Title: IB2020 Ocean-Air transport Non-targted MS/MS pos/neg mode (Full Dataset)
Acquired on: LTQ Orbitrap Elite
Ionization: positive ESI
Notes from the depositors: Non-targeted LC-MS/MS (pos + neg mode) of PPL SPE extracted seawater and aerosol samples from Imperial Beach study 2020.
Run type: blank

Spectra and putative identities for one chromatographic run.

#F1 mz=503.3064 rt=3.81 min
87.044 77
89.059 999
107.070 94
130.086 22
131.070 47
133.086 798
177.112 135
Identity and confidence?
Peaks explained: 177.112 C8H17O4+, 133.086 C6H13O3+, 107.070 C4H11O3+, 89.059 C4H9O2+. undecaethylene glycol, C22H46O12, [M+H]+, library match (level 2). SMILES OCCOCCOCCOCCOCCOCCOCCOCCOCCOCCOCCO

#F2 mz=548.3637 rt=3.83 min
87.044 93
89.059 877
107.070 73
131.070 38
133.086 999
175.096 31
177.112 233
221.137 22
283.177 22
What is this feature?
Assigned ions: 177.112 C8H17O4+, 133.086 C6H13O3+, 89.059 C4H9O2+, 87.044 C4H7O2+. C24H54NO12+; most likely C24H50O12 as [M+NH4]+. No structure assigned.
Candidates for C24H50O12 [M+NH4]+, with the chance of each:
- 0.13 CCOCCOCCOCCOCCOCCOCCOCCOCCOCCOCCOCCO (in silico)
- 0.87 not listed

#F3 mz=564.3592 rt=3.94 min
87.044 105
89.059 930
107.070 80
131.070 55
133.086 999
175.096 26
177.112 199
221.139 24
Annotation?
Fragment formulas: 177.112 C8H17O4+, 133.086 C6H13O3+, 89.059 C4H9O2+. Formula C24H50O13, ion [M+NH4]+. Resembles dodecaethylene glycol (OCCOCCOCCOCCOCCOCCOCCOCCOCCOCCOCCOCCO) but not peak for peak; possibly an isomer.

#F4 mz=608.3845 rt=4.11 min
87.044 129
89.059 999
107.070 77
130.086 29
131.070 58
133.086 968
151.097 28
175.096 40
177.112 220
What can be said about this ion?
Tentative: HO-PEG13-OH (C26H54O14, [M+NH4]+), OCCOCCOCCOCCOCCOCCOCCOCCOCCOCCOCCOCCOCCO, or a close isomer.

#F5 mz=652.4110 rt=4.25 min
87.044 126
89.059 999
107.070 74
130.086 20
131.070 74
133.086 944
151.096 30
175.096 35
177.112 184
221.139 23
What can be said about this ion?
Main product ions: 133.086 C6H13O3+, 89.059 C4H9O2+. [M+NH4]+ of C28H58O15. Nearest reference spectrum HO-PEG14-OH, OCCOCCOCCOCCOCCOCCOCCOCCOCCOCCOCCOCCOCCOCCO; the fit is partial, so an isomer is as likely.

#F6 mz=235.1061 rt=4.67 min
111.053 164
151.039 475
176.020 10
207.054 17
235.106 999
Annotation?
Not annotated.

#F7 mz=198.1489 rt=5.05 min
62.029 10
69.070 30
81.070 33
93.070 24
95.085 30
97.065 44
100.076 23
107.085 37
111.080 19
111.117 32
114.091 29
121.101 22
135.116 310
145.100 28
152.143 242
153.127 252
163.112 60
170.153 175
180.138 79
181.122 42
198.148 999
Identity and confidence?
Fragments: 153.127 C10H17O+, 135.116 C10H15+. Ion formula C11H20NO2+; adduct and structure open.
Candidates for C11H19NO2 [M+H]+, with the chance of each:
- 0.11 azacyclododecane-2,12-dione, O=C1CCCCCCCCCC(=O)N1
- 0.89 not listed

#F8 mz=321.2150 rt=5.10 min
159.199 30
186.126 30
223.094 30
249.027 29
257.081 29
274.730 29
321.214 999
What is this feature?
No annotation.

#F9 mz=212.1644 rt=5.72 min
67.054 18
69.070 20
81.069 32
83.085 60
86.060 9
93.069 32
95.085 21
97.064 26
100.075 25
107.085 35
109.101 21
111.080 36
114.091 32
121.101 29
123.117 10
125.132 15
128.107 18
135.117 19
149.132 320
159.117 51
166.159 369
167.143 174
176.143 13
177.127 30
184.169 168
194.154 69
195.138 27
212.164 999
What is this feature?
Fragments: 184.169 C11H22NO+, 167.143 C11H19O+, 166.159 C11H20N+, 149.132 C11H17+. Ion formula C12H22NO2+; adduct and structure open.

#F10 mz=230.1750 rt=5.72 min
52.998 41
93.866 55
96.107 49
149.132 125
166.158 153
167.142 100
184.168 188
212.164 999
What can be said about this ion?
Main product ions: 212.164 C12H22NO2+, 184.168 C11H22NO+, 166.158 C11H20N+, 149.132 C11H17+. C12H24NO3+; most likely C12H23NO3 as [M+H]+. No structure assigned. Likely class: Fatty Acyls.
Candidates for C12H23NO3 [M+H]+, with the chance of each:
- 0.21 12-amino-12-oxododecanoic acid, NC(=O)CCCCCCCCCCC(=O)O (in silico)
- 0.79 not listed

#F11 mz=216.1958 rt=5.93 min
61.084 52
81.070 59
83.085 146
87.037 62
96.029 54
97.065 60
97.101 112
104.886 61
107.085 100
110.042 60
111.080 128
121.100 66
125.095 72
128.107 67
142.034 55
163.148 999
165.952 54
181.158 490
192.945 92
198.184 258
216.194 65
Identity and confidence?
Fragments: 198.184 C12H24NO+, 181.158 C12H21O+, 163.148 C12H19+, 83.085 C6H11+. Level 3: related to the [M+H]+ ion of 3-hydroxylauric acid, CCCCCCCCCC(O)CC(=O)O, with +HN -O (-0.9840 Da). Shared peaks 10, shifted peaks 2. So [M+H]+ of C12H25NO2. The link is tentative.

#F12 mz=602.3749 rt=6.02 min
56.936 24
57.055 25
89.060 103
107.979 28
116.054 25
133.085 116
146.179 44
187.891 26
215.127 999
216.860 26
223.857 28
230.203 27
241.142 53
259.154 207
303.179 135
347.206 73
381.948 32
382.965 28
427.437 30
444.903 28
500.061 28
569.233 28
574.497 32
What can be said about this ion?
Peaks explained: 303.179 C15H27O6+, 259.154 C13H23O5+, 215.127 C11H19O4+. C27H56NO13+; most likely C27H52O13 as [M+NH4]+. No structure assigned.
Candidates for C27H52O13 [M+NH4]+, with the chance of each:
- 0.15 O=C(O)CCCCCCCC(=O)OCCOCCOCCOCCOCCOCCOCCOCCOCCO (in silico)
- 0.07 O=C(CCCCCCCC(=O)OCCOCCOCCOCCOCCO)OCCOCCOCCOCCO (in silico)
- 0.78 not listed
